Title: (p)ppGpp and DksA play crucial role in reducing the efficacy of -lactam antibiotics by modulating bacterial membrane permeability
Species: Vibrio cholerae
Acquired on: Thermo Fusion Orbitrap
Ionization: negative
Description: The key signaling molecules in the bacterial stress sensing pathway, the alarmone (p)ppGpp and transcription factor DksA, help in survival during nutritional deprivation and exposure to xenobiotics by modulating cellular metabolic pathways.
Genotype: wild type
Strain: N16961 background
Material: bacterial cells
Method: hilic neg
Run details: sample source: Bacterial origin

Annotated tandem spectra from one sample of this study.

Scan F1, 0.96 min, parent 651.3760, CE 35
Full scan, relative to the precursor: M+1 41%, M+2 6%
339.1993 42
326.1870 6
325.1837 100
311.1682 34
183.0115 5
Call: Composition C36H59O6S2-; not identified further. Class: Benzene and substituted derivatives. This ion alone may not settle the call.
Peak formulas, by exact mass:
- 183.0115 C8H7O3S-
- 311.1682 C17H27O3S-
- 325.1837 C18H29O3S-
- 339.1993 C19H31O3S-

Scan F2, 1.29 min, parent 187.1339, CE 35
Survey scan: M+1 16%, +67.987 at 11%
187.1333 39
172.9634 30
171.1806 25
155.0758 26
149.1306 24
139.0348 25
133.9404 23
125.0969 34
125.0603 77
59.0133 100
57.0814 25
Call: C10H19O3-; most likely C10H20O3 as [M-H]-. No structure assigned.
Structure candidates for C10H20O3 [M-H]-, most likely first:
- 3-Hydroxydecanoic acid, CCCCCCCC(O)CC(=O)O, p=0.45
- other, p=0.55
Peak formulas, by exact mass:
- 59.0133 C2H3O2-
- 125.0603 C7H9O2- loss of C3H10O
- 125.0969 C8H13O- loss of C2H6O2
- 187.1333 C10H19O3- precursor

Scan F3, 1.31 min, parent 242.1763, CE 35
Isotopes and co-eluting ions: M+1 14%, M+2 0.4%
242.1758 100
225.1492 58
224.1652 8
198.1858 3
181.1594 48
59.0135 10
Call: Composition C13H24NO3-; not identified further. Class: Fatty Acyls.
Peak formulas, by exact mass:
- 59.0135 C2H3O2-
- 181.1594 C12H21O- loss of CH3NO2
- 198.1858 C12H24NO- loss of CO2
- 224.1652 C13H22NO2- loss of H2O
- 225.1492 C13H21O3- loss of NH3
- 242.1758 C13H24NO3- precursor

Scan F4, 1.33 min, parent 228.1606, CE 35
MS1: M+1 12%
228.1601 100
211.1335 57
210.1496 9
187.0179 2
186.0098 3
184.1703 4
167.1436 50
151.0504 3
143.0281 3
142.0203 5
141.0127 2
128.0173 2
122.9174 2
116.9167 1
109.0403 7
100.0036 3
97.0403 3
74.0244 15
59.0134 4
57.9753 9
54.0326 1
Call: C12H22NO3-; most likely C12H23NO3 as [M-H]-. No structure assigned. Class: Fatty Acyls.
Structure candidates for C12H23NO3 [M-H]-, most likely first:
- 12-amino-12-oxododecanoic acid, NC(=O)CCCCCCCCCCC(=O)O (in silico), p=0.17
- other, p=0.83
Peak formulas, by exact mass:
- 59.0134 C2H3O2-
- 74.0244 C2H4NO2-
- 100.0036 C3H2NO3-
- 167.1436 C11H19O- loss of CH3NO2
- 184.1703 C11H22NO- loss of CO2
- 210.1496 C12H20NO2- loss of H2O
- 211.1335 C12H19O3- loss of NH3
- 228.1601 C12H22NO3- precursor

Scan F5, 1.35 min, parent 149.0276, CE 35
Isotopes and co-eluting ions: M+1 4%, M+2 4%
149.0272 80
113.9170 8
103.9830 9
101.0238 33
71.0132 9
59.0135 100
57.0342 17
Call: Composition C5H9O3S-; not identified further.
Peak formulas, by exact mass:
- 57.0342 C3H5O- loss of C2H4O2S
- 59.0135 C2H3O2- loss of C3H6OS
- 71.0132 C3H3O2- loss of C2H6OS
- 101.0238 C4H5O3- loss of CH4S
- 149.0272 C5H9O3S- precursor

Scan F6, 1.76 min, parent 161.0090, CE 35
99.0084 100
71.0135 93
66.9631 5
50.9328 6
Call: Composition C5H5O6-; not identified further.
Peak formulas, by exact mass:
- 71.0135 C3H3O2- loss of C2H2O4
- 99.0084 C4H3O3- loss of CH2O3

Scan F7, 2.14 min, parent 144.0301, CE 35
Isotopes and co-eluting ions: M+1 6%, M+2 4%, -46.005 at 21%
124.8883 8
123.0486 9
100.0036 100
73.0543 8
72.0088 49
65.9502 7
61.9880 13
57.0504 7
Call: Composition C5H6NO4-; not identified further.
Peak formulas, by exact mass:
- 72.0088 C2H2NO2- loss of C3H4O2
- 100.0036 C3H2NO3- loss of C2H4O

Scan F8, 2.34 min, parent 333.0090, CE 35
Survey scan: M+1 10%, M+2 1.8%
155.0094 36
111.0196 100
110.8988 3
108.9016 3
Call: Composition C10H6N4NaO8-; not identified further. This ion alone may not settle the call.
Peak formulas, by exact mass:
- 111.0196 C4H3N2O2-
- 155.0094 C5H3N2O4-

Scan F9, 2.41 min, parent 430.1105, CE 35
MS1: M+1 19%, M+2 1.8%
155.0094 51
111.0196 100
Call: Formula only (level 4): C16H21N3O11, [M-H]-.
Peak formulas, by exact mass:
- 111.0196 C4H3N2O2-
- 155.0094 C5H3N2O4-

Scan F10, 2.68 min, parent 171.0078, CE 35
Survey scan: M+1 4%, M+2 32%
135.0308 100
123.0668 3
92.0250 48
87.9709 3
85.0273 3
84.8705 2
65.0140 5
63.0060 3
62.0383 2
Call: Composition C5H4ClN4O-; not identified further.
Structure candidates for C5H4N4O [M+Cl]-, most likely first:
- Hypoxanthine, Oc1ncnc2nc[nH]c12, p=0.30
- other, p=0.70
Peak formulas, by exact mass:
- 65.0140 C3HN2-
- 92.0250 C4H2N3- loss of CH2ClNO
- 135.0308 C5H3N4O- loss of HCl

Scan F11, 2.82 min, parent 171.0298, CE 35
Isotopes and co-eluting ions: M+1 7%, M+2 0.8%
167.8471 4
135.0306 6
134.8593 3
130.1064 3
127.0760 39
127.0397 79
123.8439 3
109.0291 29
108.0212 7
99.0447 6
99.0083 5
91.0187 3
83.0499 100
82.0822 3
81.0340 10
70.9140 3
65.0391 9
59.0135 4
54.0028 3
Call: C7H7O5-; most likely C7H8O5 as [M-H]-. No structure assigned.
Structure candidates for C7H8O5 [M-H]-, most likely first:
- 2-oxohept-4-enedioate, O=C(O)CC=CCC(=O)C(=O)O, p=0.13
- 2-methylidene-3-oxohexanedioic acid, C=C(C(=O)O)C(=O)CCC(=O)O, p=0.09
- other, p=0.78
Peak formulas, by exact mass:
- 65.0391 C5H5-
- 81.0340 C5H5O- loss of C2H2O4
- 83.0499 C5H7O- loss of C2O4
- 99.0083 C4H3O3- loss of C3H4O2
- 99.0447 C5H7O2- loss of C2O3
- 109.0291 C6H5O2- loss of CH2O3
- 127.0397 C6H7O3- loss of CO2

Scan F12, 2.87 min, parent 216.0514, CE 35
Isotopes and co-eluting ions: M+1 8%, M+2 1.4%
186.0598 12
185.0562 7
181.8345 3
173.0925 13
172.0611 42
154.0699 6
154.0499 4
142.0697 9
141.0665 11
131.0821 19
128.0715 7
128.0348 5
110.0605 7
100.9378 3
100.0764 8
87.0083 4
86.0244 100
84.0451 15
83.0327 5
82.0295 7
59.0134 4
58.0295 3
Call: C8H10NO6-; most likely C8H11NO6 as [M-H]-. No structure assigned. Class: Carboxylic acids and derivatives.
Structure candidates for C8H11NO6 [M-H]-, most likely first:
- 2-(2-oxopropanoylamino)pentanedioic acid, CC(=O)C(=O)NC(CCC(=O)O)C(=O)O, p=0.34
- O=C(O)CCCNC(=O)C(=O)CC(=O)O (in silico), p=0.13
- other, p=0.53
Peak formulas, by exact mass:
- 82.0295 C4H4NO-
- 84.0451 C4H6NO-
- 86.0244 C3H4NO2-
- 100.0764 C5H10NO-
- 110.0605 C6H8NO-
- 128.0348 C5H6NO3- loss of C3H4O3
- 128.0715 C6H10NO2- loss of C2O4
- 154.0499 C7H8NO3- loss of CH2O3
- 172.0611 C7H10NO4- loss of CO2

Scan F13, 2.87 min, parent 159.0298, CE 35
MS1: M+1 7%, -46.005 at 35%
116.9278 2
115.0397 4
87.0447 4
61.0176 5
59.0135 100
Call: Composition C6H7O5-; not identified further.
Peak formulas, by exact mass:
- 59.0135 C2H3O2-
- 87.0447 C4H7O2- loss of C2O3

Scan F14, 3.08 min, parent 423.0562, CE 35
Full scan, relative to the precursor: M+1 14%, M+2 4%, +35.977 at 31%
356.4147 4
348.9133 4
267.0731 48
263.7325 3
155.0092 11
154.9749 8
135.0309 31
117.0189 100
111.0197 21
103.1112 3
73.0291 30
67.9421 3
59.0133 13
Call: Level 4: C12H17N4O11P | [M-H]-.
Peak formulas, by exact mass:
- 59.0133 C2H3O2-
- 73.0291 C3H5O2-
- 111.0197 C4H3N2O2-
- 117.0189 C4H5O4-
- 135.0309 C5H3N4O-
- 154.9749 C2H4O6P-
- 155.0092 C5H3N2O4-
- 267.0731 C10H11N4O5-

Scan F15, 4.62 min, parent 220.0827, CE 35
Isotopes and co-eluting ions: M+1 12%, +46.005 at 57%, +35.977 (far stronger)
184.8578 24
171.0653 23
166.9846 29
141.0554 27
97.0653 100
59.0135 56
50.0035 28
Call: Best ion formula, uncertain: C8H14NO6-.
Peak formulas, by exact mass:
- 50.0035 C3N-
- 59.0135 C2H3O2-
- 97.0653 C6H9O-
- 141.0554 C7H9O3- loss of CH5NO3

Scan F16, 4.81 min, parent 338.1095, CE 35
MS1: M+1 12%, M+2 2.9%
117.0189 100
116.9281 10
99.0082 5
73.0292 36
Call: Best ion formula, uncertain: C12H20NO10-.
Peak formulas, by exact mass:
- 73.0292 C3H5O2-
- 99.0082 C4H3O3-
- 117.0189 C4H5O4-

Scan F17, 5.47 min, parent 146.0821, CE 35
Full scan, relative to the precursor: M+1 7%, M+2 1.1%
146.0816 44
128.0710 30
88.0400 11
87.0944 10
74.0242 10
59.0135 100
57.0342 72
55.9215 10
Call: Composition C6H12NO3-; not identified further.
Peak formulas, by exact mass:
- 57.0342 C3H5O- loss of C3H7NO2
- 59.0135 C2H3O2- loss of C4H9NO
- 74.0242 C2H4NO2- loss of C4H8O
- 88.0400 C3H6NO2- loss of C3H6O
- 128.0710 C6H10NO2- loss of H2O
- 146.0816 C6H12NO3- precursor

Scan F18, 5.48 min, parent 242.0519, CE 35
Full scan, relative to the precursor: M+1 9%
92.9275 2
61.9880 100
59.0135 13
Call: Composition C6H12NO9-; not identified further.
Peak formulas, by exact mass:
- 59.0135 C2H3O2-

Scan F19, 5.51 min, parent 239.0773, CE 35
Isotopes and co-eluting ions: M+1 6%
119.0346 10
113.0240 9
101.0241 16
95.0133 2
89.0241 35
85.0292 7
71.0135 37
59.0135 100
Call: Composition C8H15O8-; not identified further.
Peak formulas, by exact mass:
- 59.0135 C2H3O2-
- 71.0135 C3H3O2-
- 85.0292 C4H5O2-
- 89.0241 C3H5O3-
- 101.0241 C4H5O3-
- 113.0240 C5H5O3-
- 119.0346 C4H7O4-

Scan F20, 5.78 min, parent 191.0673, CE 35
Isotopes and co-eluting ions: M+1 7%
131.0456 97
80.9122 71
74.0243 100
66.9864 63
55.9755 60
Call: Composition C6H11N2O5-; not identified further.
Peak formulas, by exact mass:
- 74.0243 C2H4NO2-
- 131.0456 C4H7N2O3- loss of C2H4O2

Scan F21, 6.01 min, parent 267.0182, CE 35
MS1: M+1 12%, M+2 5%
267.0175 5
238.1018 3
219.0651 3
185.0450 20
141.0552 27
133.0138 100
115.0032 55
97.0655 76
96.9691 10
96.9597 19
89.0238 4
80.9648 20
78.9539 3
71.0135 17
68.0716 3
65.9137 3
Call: Formula only (level 4): C8H12O8S, [M-H]-.
Peak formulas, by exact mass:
- 71.0135 C3H3O2-
- 80.9648 HO3S-
- 89.0238 C3H5O3-
- 96.9597 HO4S-
- 97.0655 C6H9O-
- 115.0032 C4H3O4-
- 133.0138 C4H5O5-
- 141.0552 C7H9O3-
- 185.0450 C8H9O5- loss of H2O3S
- 267.0175 C8H11O8S- precursor

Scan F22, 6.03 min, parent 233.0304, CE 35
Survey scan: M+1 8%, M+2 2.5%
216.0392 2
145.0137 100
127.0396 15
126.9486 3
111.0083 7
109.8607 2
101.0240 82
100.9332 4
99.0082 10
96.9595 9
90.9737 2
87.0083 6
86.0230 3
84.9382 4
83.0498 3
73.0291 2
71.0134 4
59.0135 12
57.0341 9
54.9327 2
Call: C8H9O8-; most likely C8H10O8 as [M-H]-. No structure assigned.
Peak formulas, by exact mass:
- 57.0341 C3H5O-
- 59.0135 C2H3O2-
- 71.0134 C3H3O2-
- 87.0083 C3H3O3-
- 99.0082 C4H3O3-
- 101.0240 C4H5O3-
- 111.0083 C5H3O3-
- 127.0396 C6H7O3-
- 145.0137 C5H5O5- loss of C3H4O3
